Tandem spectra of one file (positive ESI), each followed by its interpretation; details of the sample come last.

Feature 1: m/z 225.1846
69.0701 16 C5H9+ (C9H16O2 lost)
81.0700 15 C6H9+ (C8H16O2 lost)
83.0856 21 C6H11+ (C8H14O2 lost)
89.0597 23
93.0698 31 C7H9+ (C7H16O2 lost)
95.0854 28 C7H11+ (C7H14O2 lost)
97.1012 36 C7H13+ (C7H12O2 lost)
109.1012 22 C8H13+ (C6H12O2 lost)
114.9566 14
116.9719 16
117.9797 38
121.0649 100 C8H9O+ (C6H16O lost)
132.9686 13
133.1012 15
161.9695 46
165.0912 15
189.1639 45 C14H21+ (2 H2O lost)
207.1743 47 C14H23O+ (H2O lost)
Identity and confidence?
Ion formula C14H25O2+; adduct and structure open. (p = 0.99). tR 319 s.

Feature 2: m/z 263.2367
67.0545 41 C5H7+ (C13H24O lost)
81.0700 72 C6H9+ (C12H22O lost)
83.0857 15 C6H11+ (C12H20O lost)
93.0698 15 C7H9+ (C11H22O lost)
95.0855 70 C7H11+ (C11H20O lost)
105.0701 14 C8H9+ (C10H22O lost)
107.0855 21 C8H11+ (C10H20O lost)
109.1012 47 C8H13+ (C10H18O lost)
119.0857 15 C9H11+ (C9H20O lost)
121.1012 24 C9H13+ (C9H18O lost)
123.1168 23 C9H15+ (C9H16O lost)
133.1014 19 C10H13+ (C8H18O lost)
135.1170 17 C10H15+ (C8H16O lost)
147.1172 16 C11H15+ (C7H16O lost)
149.1325 23 C11H17+ (C7H14O lost)
163.1480 14 C12H19+ (C6H12O lost)
245.2262 41 C18H29+ (H2O lost)
263.2363 100 C18H31O+ precursor
Best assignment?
Ion formula C18H31O+; adduct and structure open. Class: Fatty Acyls. (p = 1.00). tR 319 s.

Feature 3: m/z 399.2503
55.0547 18 C4H7+
57.0703 54 C4H9+
59.0496 5 C3H7O+
60.0812 12 C3H10N+
83.0856 23 C6H11+
85.0284 100 C4H5O2+
86.0965 5 C5H12N+
98.9841 10
101.0961 34 C6H13O+
125.0000 6
143.0105 12 C7H4NaO2+
184.0734 30 C10H11NNaO+
199.0732 67
200.0765 6
264.2681 14
299.1607 27
300.1640 5
399.2495 6 C19H32N6NaO2+ precursor
Best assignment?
C19H32N6NaO2+ fits the precursor and fragments; [M+Na]+ of C19H32N6O2. Structure not assigned. tR 320 s.

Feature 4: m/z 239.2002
55.0547 25 C4H7+ (C11H20O2 lost)
57.0703 41 C4H9+ (C11H18O2 lost)
69.0701 82 C5H9+ (C10H18O2 lost)
81.0700 38 C6H9+ (C9H18O2 lost)
83.0856 91 C6H11+ (C9H16O2 lost)
95.0854 65 C7H11+ (C8H16O2 lost)
97.1011 99 C7H13+ (C8H14O2 lost)
109.1012 100 C8H13+ (C7H14O2 lost)
111.1167 41 C8H15+ (C7H12O2 lost)
121.1014 22 C9H13+ (C6H14O2 lost)
123.1168 100 C9H15+ (C6H12O2 lost)
147.1169 47
161.1322 23 C12H17+ (C3H10O2 lost)
165.1276 27 C11H17O+ (C4H10O lost)
179.1793 75 C13H23+ (C2H4O2 lost)
203.1795 93 C15H23+ (2 H2O lost)
221.1898 86 C15H25O+ (H2O lost)
239.2009 22 C15H27O2+ precursor
Annotation?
Ion formula C15H27O2+; adduct and structure open. (p = 0.99). tR 325 s.

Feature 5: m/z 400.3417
57.0703 5 C4H9+
60.0812 11 C3H10N+
71.0857 4
81.0700 3
85.0285 100 C4H5O2+
85.1012 2
86.0318 5
86.0964 6 C5H12N+
95.0855 5 C7H11+
125.0000 2
144.1019 3
184.0735 33
185.0773 2
250.2538 2
264.2679 11 C18H34N+ (C5H12O4 lost)
265.2714 3
341.2686 5 C20H37O4+ (C3H9N lost)
400.3420 46 C23H46NO4+ precursor
What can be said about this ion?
Level 3: CAR 16:0 | C23H45NO4 | [M+H]+. tR 327 s.

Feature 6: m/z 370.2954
57.0703 32 C4H9+
62.0604 12
71.0857 55 C5H11+
81.0700 15 C6H9+
85.0285 25 C4H5O2+
85.1012 33 C6H13+
89.0597 40
93.0699 14 C7H9+
95.0854 16 C7H11+
119.0856 15 C9H11+
121.0648 73 C8H9O+
133.0860 20
165.0910 58 C10H13O2+
184.0734 57
227.1276 100 C12H19O4+ (C9H21N lost)
228.1310 17
264.2678 25 C18H34N+ (C3H6O4 lost)
311.2936 29 C20H39O2+ (CHNO2 lost)
Annotation?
Level 4: C21H40NO4+. tR 329 s.

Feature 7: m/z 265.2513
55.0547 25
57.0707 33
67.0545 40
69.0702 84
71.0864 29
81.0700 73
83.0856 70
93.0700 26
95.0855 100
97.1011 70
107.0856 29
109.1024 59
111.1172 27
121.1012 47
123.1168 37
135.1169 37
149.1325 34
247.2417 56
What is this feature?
Unassigned. tR 330 s.

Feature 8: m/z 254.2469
55.0547 28 C4H7+ (C12H25NO lost)
57.0703 73 C4H9+ (C12H23NO lost)
69.0702 82 C5H9+ (C11H23NO lost)
71.0858 47 C5H11+ (C11H21NO lost)
81.0700 51 C6H9+ (C10H23NO lost)
83.0856 85 C6H11+ (C10H21NO lost)
95.0854 43 C7H11+ (C9H21NO lost)
97.1012 63 C7H13+ (C9H19NO lost)
109.1012 33 C8H13+ (C8H19NO lost)
121.1012 37 C9H13+ (C7H19NO lost)
135.1170 43 C10H15+ (C6H17NO lost)
149.1326 30
166.9851 29
173.1325 34
213.0371 65
219.2104 46 C16H27+ (H2O + NH3 lost)
237.2211 45 C16H29O+ (NH3 lost)
254.2472 100 C16H32NO+ precursor
Annotation?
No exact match. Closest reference: 16-hydroxypalmitic acid, O=C(O)CCCCCCCCCCCCCCCO ([M+H-H2O]+ 255.2319), shifted by -0.9840 (+HN -O). That gives C16H32NO+. Most simply O replaced by NH (such as acid to amide), position undetermined. The scaffold is a hypothesis. tR 331 s.

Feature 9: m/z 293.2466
67.0545 16 C5H7+
81.0700 46 C6H9+
95.0855 60 C7H11+ (C12H22O2 lost)
107.0855 15 C8H11+ (C11H22O2 lost)
109.1012 33 C8H13+ (C11H20O2 lost)
119.0856 24 C9H11+ (C10H22O2 lost)
121.1012 19 C9H13+ (C10H20O2 lost)
123.1168 21 C9H15+ (C10H18O2 lost)
133.1011 14 C10H13+ (C9H20O2 lost)
135.1168 23 C10H15+ (C9H18O2 lost)
147.1170 16 C11H15+ (C8H18O2 lost)
149.1326 19 C11H17+ (C8H16O2 lost)
175.1483 14 C13H19+ (C6H14O2 lost)
201.1640 24
231.2104 16 C17H27+ (C2H6O2 lost)
257.2257 100 C19H29+ (2 H2O lost)
258.2289 26
275.2358 46 C19H31O+ (H2O lost)
Annotation?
C19H33O2+; most likely C19H32O2 as [M+H]+. No structure assigned. (p = 0.83). tR 332 s.

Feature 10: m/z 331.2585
57.0703 25 C4H9+
67.0546 22 C5H7+
71.0858 20 C5H11+
81.0699 39 C6H9+
85.1012 16 C6H13+
93.0698 17 C7H9+
95.0855 41 C7H11+
107.0854 16 C8H11+
109.1012 29 C8H13+
119.0857 21 C9H11+
121.1012 27 C9H13+
123.1168 16 C9H15+
133.1013 24 C10H13+ (C10H23NaO2 lost)
135.1169 20 C10H15+ (C10H21NaO2 lost)
147.1168 16 C11H15+ (C9H21NaO2 lost)
161.1324 22 C12H17+ (C8H19NaO2 lost)
175.1482 22 C13H19+ (C7H17NaO2 lost)
331.2623 100 C20H36NaO2+ precursor
Annotation?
Level 4: C20H36O2 | [M+Na]+. tR 342 s.

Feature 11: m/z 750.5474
67.0545 50 C5H7+
69.0701 25 C5H9+
79.0543 35 C6H7+
81.0700 55 C6H9+
86.0964 26 C5H12N+
91.0541 37 C7H7+
93.0698 45 C7H9+
95.0855 47 C7H11+
105.0699 24 C8H9+
107.0855 23 C8H11+
119.0856 28 C9H11+
121.1012 26 C9H13+
146.9818 47
184.0734 76 C5H15NO4P+
361.2734 33 C23H37O3+
364.2610 38
387.2890 100 C25H39O3+
388.2928 35
What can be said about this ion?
Ion formula C43H77NO7P+; adduct and structure open. Class: Glycerophospholipids. (p = 0.96). tR 342 s.

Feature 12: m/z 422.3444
57.0704 46 C4H9+
69.0708 8 C5H9+
71.0858 49 C5H11+
73.0286 91 C3H5O2+
85.1013 30 C6H13+
89.0597 84
107.0713 8 C4H11O3+
133.0862 43
155.0104 11
169.0283 10
177.1147 8
183.0422 13
195.1229 100 C8H19O5+
196.1293 12
205.1104 8
223.1174 22 C9H19O6+ (C13H29N lost)
342.2759 11
377.3257 17 C21H45O5+ (CH3NO lost)
What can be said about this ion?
C22H48NO6+; most likely C22H44O6 as [M+NH4]+. No structure assigned. Class: Carboxylic acids and derivatives. (p = 0.92). tR 345 s.
Ranked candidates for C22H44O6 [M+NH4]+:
CCCCCCCCCCCCCOCCOCCOCCOCCOC=O (in silico): 0.20
something else: 0.80

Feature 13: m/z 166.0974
59.0608 1
83.0604 5 C4H7N2+ (C4H5NO lost)
98.0713 1
107.0604 2
109.0761 3
111.0916 1
122.0714 5 C6H8N3+ (C2H4O lost)
124.0871 24 C6H10N3+ (C2H2O lost)
125.0823 100
126.0861 2
148.0870 2
150.1025 3
166.0975 7 C8H12N3O+ precursor
What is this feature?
Best formula C8H11N3O as [M+H]+; not identified further. tR 389 s.

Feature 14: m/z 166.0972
59.0608 2
81.0449 1
83.0604 7 C4H7N2+ (C4H5NO lost)
85.0761 1
97.0760 1
98.0713 1
107.0603 4
109.0760 3
111.0917 1
120.0808 1
122.0714 7 C6H8N3+ (C2H4O lost)
123.0666 1
124.0871 40 C6H10N3+ (C2H2O lost)
125.0823 100
126.0861 2
148.0869 3
150.1026 3
166.0974 14 C8H12N3O+ precursor
Annotation?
Level 4: C8H11N3O | [M+H]+. tR 412 s.

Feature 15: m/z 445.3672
57.0703 100 C4H9+
69.0707 85 C5H9+
71.0858 68 C5H11+
81.0707 33 C6H9+
83.0856 89 C6H11+
85.1019 45 C6H13+
95.0864 37 C7H11+
97.1012 68 C7H13+
111.1180 41 C8H15+
135.0816 18 C9H11O+
137.0598 77 C8H9O2+
138.0694 44
139.0771 82
155.0103 62
165.0907 78 C10H13O2+
167.0703 62 C9H11O3+
183.0420 82
417.3810 34
What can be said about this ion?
Ion formula C29H49O3+; adduct and structure open. (p = 0.98). tR 423 s.
Ranked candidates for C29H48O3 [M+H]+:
CC(=CC(=O)c1c(C)c(O)c(C)c(C)c1O)CCCC(C)CCCC(C)CCCC(C)C: 0.06
CC(=CCC1=C(C)C(=O)C2(C)OC2(C)C1=O)CCCC(C)CCCC(C)CCCC(C)C: 0.03
Cc1c(C)c2c(c(C=O)c1O)CCC(C)(CCCC(C)CCCC(C)CCCC(C)C)O2: 0.03
Cc1cc2c(c(C)c1O)C(=O)CC(C)(CCCC(C)CCCC(C)CCCCC(C)C)O2 (in silico): 0.03
something else: 0.85

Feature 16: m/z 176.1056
68.0498 5 C4H6N+ (C5H9NaO lost)
82.0526 57
83.0559 3
83.0605 5
86.0237 3
93.0447 8
94.0525 16
95.0603 29
96.0686 4
108.0682 11
120.0557 7
122.0714 3
134.0714 45
135.0792 100
136.0851 8
153.0896 6
161.0820 11
176.1057 85 C9H15NNaO+ precursor
Best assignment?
Ion formula C9H15NNaO+; adduct and structure open. Another ion of the same compound would help confirm this. (p = 0.92). tR 431 s.

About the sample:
Organism: Mus musculus
Instrument: Q-Exactive
Preparation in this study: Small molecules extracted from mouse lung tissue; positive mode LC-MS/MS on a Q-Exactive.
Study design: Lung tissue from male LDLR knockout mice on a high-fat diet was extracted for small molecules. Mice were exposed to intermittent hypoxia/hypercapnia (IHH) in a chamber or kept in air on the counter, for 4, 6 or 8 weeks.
This injection: method: positive mode LC-MS/MS, Q-Exactive; setting: On counter; latitude and longitude as deposited: 32.84 N, 117.26 W; treatment: air control; medium: high-fat diet; time: 4 weeks; material: lung tissue; genotype: LDLR knockout
Study: Mouse Lung Tissue Extract
